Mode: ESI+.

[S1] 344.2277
0-10%:
87.0441, 107.0704, 239.1489, 328.2043
10-40%:
177.1122 [C8H17O4+ (*CCOCCOCCOCCO)]
40-100%:
89.0597 [C4H9O2+ (*CCOCCO)], 133.0859 [C6H13O3+ (*CCOCCOCCO)], 327.2008 [C14H31O8+ (loss of NH3)]
Result: C14H30O8, seen as [M+NH4]+; assigned to heptaethylene glycol, OCCOCCOCCOCCOCCOCCOCCO. Class: Organooxygen compounds. (p = 0.96). Retention time: 95 s.
Chance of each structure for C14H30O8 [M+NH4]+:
- 96% heptaethylene glycol, OCCOCCOCCOCCOCCOCCOCCO
- 4% none of these

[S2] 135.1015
10-40%:
71.0295, 91.0545
40-100%:
73.0286 [C3H5O2+ (loss of C3H10O)], 73.0651 [C4H9O+ (loss of C2H6O2)]
Result: C6H15O3+; most likely C6H14O3 as [M+H]+. No structure assigned. Class: Organooxygen compounds. (p = 0.96). Retention time: 97 s.
Chance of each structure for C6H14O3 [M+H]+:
- 43% 2-(2-Ethoxyethoxy)ethanol, CCOCCOCCO
- 57% none of these

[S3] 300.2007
0-10%:
87.0440, 107.0701, 195.1232 [C8H19O5+ (*OCCOCCOCCOCCO)], 219.1385, 284.1792
10-40%:
177.1121
40-100%:
89.0597 [C4H9O2+ (*CCOCCO)], 133.0858 [C6H13O3+ (*CCOCCOCCO)], 283.1744 [C12H27O7+ (loss of NH3)]
Result: C12H26O7, seen as [M+NH4]+; assigned to Hexaethylene glycol, OCCOCCOCCOCCOCCOCCO. Class: Organooxygen compounds. (p = 0.95). Retention time: 98 s.
Chance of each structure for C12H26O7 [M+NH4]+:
- 95% Hexaethylene glycol, OCCOCCOCCOCCOCCOCCO
- 5% none of these

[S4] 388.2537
0-10%:
74.0967, 87.0440 [C4H7O2+], 107.0704, 283.1753 [C12H27O7+ (*OCCOCCOCCOCCOCCOCCO)]
10-40%:
177.1121 [C8H17O4+ (*CCOCCOCCOCCO)], 371.2278 [C16H35O9+ (loss of NH3)]
40-100%:
89.0597 [C4H9O2+ (*CCOCCO)], 133.0858 [C6H13O3+ (*CCOCCOCCO)]
Result: C16H34O9, seen as [M+NH4]+; assigned to Octaethylene glycol, OCCOCCOCCOCCOCCOCCOCCOCCO. Class: Organooxygen compounds. (p = 0.91). Retention time: 98 s.
Chance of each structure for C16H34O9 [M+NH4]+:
- 91% Octaethylene glycol, OCCOCCOCCOCCOCCOCCOCCOCCO
- 9% none of these

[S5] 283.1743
0-10%:
177.1128 [C8H17O4+ (*CCOCCOCCOCCO)], 195.1234 [C8H19O5+ (*OCCOCCOCCOCCO)], 267.1461, 283.1744 [precursor]
10-40%:
73.0288, 87.0439 [C4H7O2+], 239.1484 [C10H23O6+ (loss of C2H4O)]
40-100%:
89.0597 [C4H9O2+ (*CCOCCO)], 133.0861 [C6H13O3+ (*CCOCCOCCO)]
Result: Neutral formula C12H26O7 ([M+H]+); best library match Hexaethylene glycol, SMILES OCCOCCOCCOCCOCCOCCO. Stereochemistry is not determined. Co-elutes with S3, which gives this ion as a fragment: possibly formed in the source. Retention time: 99 s.

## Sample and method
Source given for the study: environmental samples
Acquired on: Q Exactive
Preparation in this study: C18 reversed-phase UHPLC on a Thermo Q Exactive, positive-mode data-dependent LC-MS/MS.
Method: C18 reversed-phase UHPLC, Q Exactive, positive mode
Study: EMP 500 Metabolomics
Tags: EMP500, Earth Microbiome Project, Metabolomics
